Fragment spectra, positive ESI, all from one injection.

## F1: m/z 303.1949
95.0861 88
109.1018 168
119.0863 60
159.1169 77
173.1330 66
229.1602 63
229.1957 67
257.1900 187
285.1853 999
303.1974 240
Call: The ion is C19H27O3+. Elutes at 344 s.
Peak formulas, by exact mass: m/z 95.0861 C7H11+ | m/z 109.1018 C8H13+ (C11H14O3 lost) | m/z 119.0863 C9H11+ (C10H16O3 lost) | m/z 159.1169 C12H15+ (C7H12O3 lost) | m/z 173.1330 C13H17+ (C6H10O3 lost) | m/z 229.1602 C16H21O+ (C3H6O2 lost) | m/z 229.1957 C17H25+ (C2H2O3 lost) | m/z 257.1900 C18H25O+ (CH2O2 lost) | m/z 285.1853 C19H25O2+ (H2O lost) | m/z 303.1974 precursor

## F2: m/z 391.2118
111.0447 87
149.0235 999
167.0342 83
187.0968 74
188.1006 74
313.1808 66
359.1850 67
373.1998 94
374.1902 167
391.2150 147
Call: The ion is C22H31O6+. Elutes at 302 s.
Peak formulas, by exact mass: m/z 111.0447 C6H7O2+ | m/z 149.0235 C8H5O3+ | m/z 167.0342 C8H7O4+ | m/z 187.0968 C9H15O4+ | m/z 313.1808 C20H25O3+ (C2H6O3 lost) | m/z 359.1850 C21H27O5+ (CH4O lost) | m/z 391.2150 precursor

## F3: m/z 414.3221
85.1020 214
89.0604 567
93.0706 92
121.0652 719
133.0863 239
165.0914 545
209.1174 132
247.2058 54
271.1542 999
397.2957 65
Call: The ion is C23H44NO5+. Elutes at 414 s.
Peak formulas, by exact mass: m/z 85.1020 C6H13+ | m/z 93.0706 C7H9+ | m/z 121.0652 C8H9O+ | m/z 165.0914 C10H13O2+ | m/z 209.1174 C12H17O3+ | m/z 271.1542 C14H23O5+ (C9H21N lost) | m/z 397.2957 C23H41O5+ (NH3 lost)

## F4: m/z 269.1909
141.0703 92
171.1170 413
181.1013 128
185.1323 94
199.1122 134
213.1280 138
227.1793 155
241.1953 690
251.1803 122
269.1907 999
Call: The ion is C19H25O+. Elutes at 349 s.
Peak formulas, by exact mass: m/z 141.0703 C11H9+ (C8H16O lost) | m/z 171.1170 C13H15+ (C6H10O lost) | m/z 181.1013 C14H13+ (C5H12O lost) | m/z 185.1323 C14H17+ (C5H8O lost) | m/z 199.1122 C14H15O+ (C5H10 lost) | m/z 213.1280 C15H17O+ (C4H8 lost) | m/z 227.1793 C17H23+ (C2H2O lost) | m/z 241.1953 C18H25+ (CO lost) | m/z 251.1803 C19H23+ (H2O lost) | m/z 269.1907 precursor

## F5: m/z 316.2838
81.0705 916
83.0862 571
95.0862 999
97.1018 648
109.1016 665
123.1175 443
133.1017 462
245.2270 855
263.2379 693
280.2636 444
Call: The ion is C18H38NO3+. Elutes at 304 s.
Peak formulas, by exact mass: m/z 81.0705 C6H9+ | m/z 83.0862 C6H11+ | m/z 95.0862 C7H11+ | m/z 97.1018 C7H13+ | m/z 109.1016 C8H13+ | m/z 123.1175 C9H15+ (C9H23NO3 lost) | m/z 133.1017 C10H13+ (C8H25NO3 lost) | m/z 245.2270 C18H29+ (H9NO3 lost) | m/z 263.2379 C18H31O+ (2 H2O + NH3 lost) | m/z 280.2636 C18H34NO+ (2 H2O lost)

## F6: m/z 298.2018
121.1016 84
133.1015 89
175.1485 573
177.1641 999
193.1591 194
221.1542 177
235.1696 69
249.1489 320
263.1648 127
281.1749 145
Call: Ion C16H28NO4+, likely [M+NH4]+ of C16H24O4; structure open. Elutes at 328 s.
Peak formulas, by exact mass: m/z 121.1016 C9H13+ (C7H15NO4 lost) | m/z 133.1015 C10H13+ (C6H15NO4 lost) | m/z 175.1485 C13H19+ (C3H9NO4 lost) | m/z 177.1641 C13H21+ (C3H7NO4 lost) | m/z 193.1591 C13H21O+ (C3H7NO3 lost) | m/z 221.1542 C14H21O2+ (C2H7NO2 lost) | m/z 235.1696 C15H23O2+ (CH5NO2 lost) | m/z 249.1489 C15H21O3+ (CH7NO lost) | m/z 263.1648 C16H23O3+ (H2O + NH3 lost) | m/z 281.1749 C16H25O4+ (NH3 lost)
Ranked candidates for C16H24O4 [M+NH4]+: COC(=O)C1C2C(=O)OC3C2CC1C3(C(C)C)C(C)C: 0.16 | not listed: 0.84

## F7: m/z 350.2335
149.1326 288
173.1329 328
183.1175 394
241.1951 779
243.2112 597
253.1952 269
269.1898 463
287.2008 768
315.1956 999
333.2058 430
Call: Ion C20H32NO4+, likely [M+NH4]+ of C20H28O4; structure open. Elutes at 328 s.
Peak formulas, by exact mass: m/z 149.1326 C11H17+ | m/z 173.1329 C13H17+ (C7H15NO4 lost) | m/z 183.1175 C14H15+ (C6H17NO4 lost) | m/z 241.1951 C18H25+ (C2H7NO4 lost) | m/z 243.2112 C18H27+ (C2H5NO4 lost) | m/z 253.1952 C19H25+ (CH7NO4 lost) | m/z 269.1898 C19H25O+ (CH7NO3 lost) | m/z 287.2008 C19H27O2+ (CH5NO2 lost) | m/z 315.1956 C20H27O3+ (H2O + NH3 lost) | m/z 333.2058 C20H29O4+ (NH3 lost)

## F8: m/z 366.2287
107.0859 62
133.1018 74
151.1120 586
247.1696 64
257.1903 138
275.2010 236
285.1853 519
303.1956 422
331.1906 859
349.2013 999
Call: Ion C20H32NO5+, likely [M+NH4]+ of C20H28O5; structure open. Elutes at 320 s.
Peak formulas, by exact mass: m/z 107.0859 C8H11+ | m/z 133.1018 C10H13+ | m/z 151.1120 C10H15O+ | m/z 247.1696 C16H23O2+ (C4H9NO3 lost) | m/z 257.1903 C18H25O+ (C2H7NO4 lost) | m/z 275.2010 C18H27O2+ (C2H5NO3 lost) | m/z 285.1853 C19H25O2+ (CH7NO3 lost) | m/z 303.1956 C19H27O3+ (CH5NO2 lost) | m/z 331.1906 C20H27O4+ (H2O + NH3 lost) | m/z 349.2013 C20H29O5+ (NH3 lost)

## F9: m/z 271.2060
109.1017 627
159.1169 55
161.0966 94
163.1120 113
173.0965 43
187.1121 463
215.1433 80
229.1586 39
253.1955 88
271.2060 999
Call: The ion is C19H27O+. Elutes at 463 s.
Peak formulas, by exact mass: m/z 109.1017 C8H13+ (C11H14O lost) | m/z 159.1169 C12H15+ (C7H12O lost) | m/z 161.0966 C11H13O+ (C8H14 lost) | m/z 163.1120 C11H15O+ (C8H12 lost) | m/z 173.0965 C12H13O+ (C7H14 lost) | m/z 187.1121 C13H15O+ (C6H12 lost) | m/z 215.1433 C15H19O+ (C4H8 lost) | m/z 229.1586 C16H21O+ (C3H6 lost) | m/z 253.1955 C19H25+ (H2O lost) | m/z 271.2060 precursor

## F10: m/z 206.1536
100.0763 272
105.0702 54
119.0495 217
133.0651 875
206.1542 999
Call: Ion C13H20NO+, likely [M+H]+ of C13H19NO; structure open. Elutes at 292 s.
Peak formulas, by exact mass: m/z 100.0763 C5H10NO+ (C8H10 lost) | m/z 105.0702 C8H9+ (C5H11NO lost) | m/z 119.0495 C8H7O+ (C5H13N lost) | m/z 133.0651 C9H9O+ (C4H11N lost) | m/z 206.1542 precursor

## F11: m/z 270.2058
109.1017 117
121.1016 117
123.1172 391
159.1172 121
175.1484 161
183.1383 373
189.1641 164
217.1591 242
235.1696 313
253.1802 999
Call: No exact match. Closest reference: 5-(1,2,4a,5-tetramethyl-7-oxo-3,4,8,8a-tetrahydro-2H-naphthalen-1-yl)-3-methylpentanoic acid, CC1=CC(=O)CC2C1(C)CCC(C)C2(C)CCC(C)CC(=O)O ([M+NH4]+ 338.2690), shifted by -68.0626 (-C5H8). (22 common, 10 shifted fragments) So [M+NH4]+ of C15H24O3. The scaffold is a hypothesis. Elutes at 295 s.
Peak formulas, by exact mass: m/z 109.1017 C8H13+ (C7H15NO3 lost) | m/z 121.1016 C9H13+ (C6H15NO3 lost) | m/z 123.1172 C9H15+ (C6H13NO3 lost) | m/z 159.1172 C12H15+ (C3H13NO3 lost) | m/z 175.1484 C13H19+ (C2H9NO3 lost) | m/z 189.1641 C14H21+ (CH7NO3 lost) | m/z 217.1591 C15H21O+ (2 H2O + NH3 lost) | m/z 235.1696 C15H23O2+ (H2O + NH3 lost) | m/z 253.1802 C15H25O3+ (NH3 lost)

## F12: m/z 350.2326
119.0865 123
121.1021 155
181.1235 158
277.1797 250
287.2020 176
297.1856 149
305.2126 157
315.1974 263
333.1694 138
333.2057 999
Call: Ion C20H32NO4+, likely [M+NH4]+ of C20H28O4; structure open. Elutes at 301 s.
Peak formulas, by exact mass: m/z 119.0865 C9H11+ | m/z 121.1021 C9H13+ | m/z 181.1235 C11H17O2+ (C9H15NO2 lost) | m/z 277.1797 C17H25O3+ (C3H7NO lost) | m/z 287.2020 C19H27O2+ (CH5NO2 lost) | m/z 297.1856 C20H25O2+ (2 H2O + NH3 lost) | m/z 305.2126 C19H29O3+ (CH3NO lost) | m/z 315.1974 C20H27O3+ (H2O + NH3 lost) | m/z 333.2057 C20H29O4+ (NH3 lost)

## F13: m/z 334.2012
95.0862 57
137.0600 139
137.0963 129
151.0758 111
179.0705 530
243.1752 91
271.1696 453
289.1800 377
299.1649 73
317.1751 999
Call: Ion C19H28NO4+, likely [M+NH4]+ of C19H24O4; structure open. Elutes at 327 s.
Peak formulas, by exact mass: m/z 95.0862 C7H11+ | m/z 137.0600 C8H9O2+ (C11H19NO2 lost) | m/z 137.0963 C9H13O+ (C10H15NO3 lost) | m/z 151.0758 C9H11O2+ (C10H17NO2 lost) | m/z 179.0705 C10H11O3+ (C9H17NO lost) | m/z 243.1752 C17H23O+ (C2H5NO3 lost) | m/z 271.1696 C18H23O2+ (CH5NO2 lost) | m/z 289.1800 C18H25O3+ (CH3NO lost) | m/z 299.1649 C19H23O3+ (H2O + NH3 lost) | m/z 317.1751 C19H25O4+ (NH3 lost)

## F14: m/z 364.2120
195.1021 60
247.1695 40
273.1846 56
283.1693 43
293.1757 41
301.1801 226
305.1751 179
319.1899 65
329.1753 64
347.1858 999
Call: Ion C20H30NO5+, likely [M+NH4]+ of C20H26O5; structure open. Elutes at 298 s.
Peak formulas, by exact mass: m/z 195.1021 C11H15O3+ (C9H15NO2 lost) | m/z 273.1846 C18H25O2+ (C2H5NO3 lost) | m/z 283.1693 C19H23O2+ (CH7NO3 lost) | m/z 293.1757 C17H25O4+ (C3H5NO lost) | m/z 301.1801 C19H25O3+ (CH5NO2 lost) | m/z 305.1751 C18H25O4+ (C2H5NO lost) | m/z 319.1899 C19H27O4+ (CH3NO lost) | m/z 329.1753 C20H25O4+ (H2O + NH3 lost) | m/z 347.1858 C20H27O5+ (NH3 lost)

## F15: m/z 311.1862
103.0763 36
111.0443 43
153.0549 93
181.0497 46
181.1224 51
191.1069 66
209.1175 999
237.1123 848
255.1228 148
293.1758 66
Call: Ion formula probably C17H27O5+. Elutes at 305 s.
Peak formulas, by exact mass: m/z 111.0443 C6H7O2+ | m/z 153.0549 C8H9O3+ (C9H18O2 lost) | m/z 181.0497 C9H9O4+ (C8H18O lost) | m/z 181.1224 C11H17O2+ (C6H10O3 lost) | m/z 191.1069 C12H15O2+ (C5H12O3 lost) | m/z 209.1175 C12H17O3+ (C5H10O2 lost) | m/z 237.1123 C13H17O4+ (C4H10O lost) | m/z 255.1228 C13H19O5+ (C4H8 lost) | m/z 293.1758 C17H25O4+ (H2O lost)

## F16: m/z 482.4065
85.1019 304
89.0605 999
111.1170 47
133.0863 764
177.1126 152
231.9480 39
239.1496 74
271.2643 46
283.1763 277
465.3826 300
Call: Ion C25H56NO7+, likely [M+NH4]+ of C25H52O7; structure open. Likely class: Organooxygen compounds. Elutes at 427 s.
Peak formulas, by exact mass: m/z 85.1019 C6H13+ | m/z 111.1170 C8H15+ | m/z 239.1496 C10H23O6+ | m/z 283.1763 C12H27O7+ (C13H29N lost) | m/z 465.3826 C25H53O7+ (NH3 lost)
Ranked candidates for C25H52O7 [M+NH4]+: CCCCCCCCCCCCCOCCOCCOCCOCCOCCOCCO: 0.30 | CC(C)CCCCCCCCCCOCCOCCOCCOCCOCCOCCO: 0.09 | not listed: 0.61

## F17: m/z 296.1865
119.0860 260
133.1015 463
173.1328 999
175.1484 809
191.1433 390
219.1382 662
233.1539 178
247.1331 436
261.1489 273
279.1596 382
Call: Ion C16H26NO4+, likely [M+NH4]+ of C16H22O4; structure open. Elutes at 316 s.
Peak formulas, by exact mass: m/z 119.0860 C9H11+ (C7H15NO4 lost) | m/z 133.1015 C10H13+ (C6H13NO4 lost) | m/z 173.1328 C13H17+ (C3H9NO4 lost) | m/z 175.1484 C13H19+ (C3H7NO4 lost) | m/z 191.1433 C13H19O+ (C3H7NO3 lost) | m/z 219.1382 C14H19O2+ (C2H7NO2 lost) | m/z 233.1539 C15H21O2+ (CH5NO2 lost) | m/z 247.1331 C15H19O3+ (CH7NO lost) | m/z 261.1489 C16H21O3+ (H2O + NH3 lost) | m/z 279.1596 C16H23O4+ (NH3 lost)

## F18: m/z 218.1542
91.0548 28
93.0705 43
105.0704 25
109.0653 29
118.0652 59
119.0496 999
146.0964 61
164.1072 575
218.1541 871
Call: Ion C14H20NO+, likely [M+H]+ of C14H19NO; structure open. Elutes at 314 s.
Peak formulas, by exact mass: m/z 93.0705 C7H9+ (C7H11NO lost) | m/z 118.0652 C8H8N+ (C6H12O lost) | m/z 119.0496 C8H7O+ (C6H13N lost) | m/z 146.0964 C10H12N+ (C4H8O lost) | m/z 164.1072 C10H14NO+ (C4H6 lost) | m/z 218.1541 precursor

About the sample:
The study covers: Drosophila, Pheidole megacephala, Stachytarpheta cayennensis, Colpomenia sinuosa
MS platform: Q Exactive
Preparation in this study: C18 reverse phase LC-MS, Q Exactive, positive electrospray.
Extract: methanol (100%)
Method: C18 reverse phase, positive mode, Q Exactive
Latitude and longitude as deposited: 21.59 N, 157.96 W
Material: seawater dissolved organic matter
Data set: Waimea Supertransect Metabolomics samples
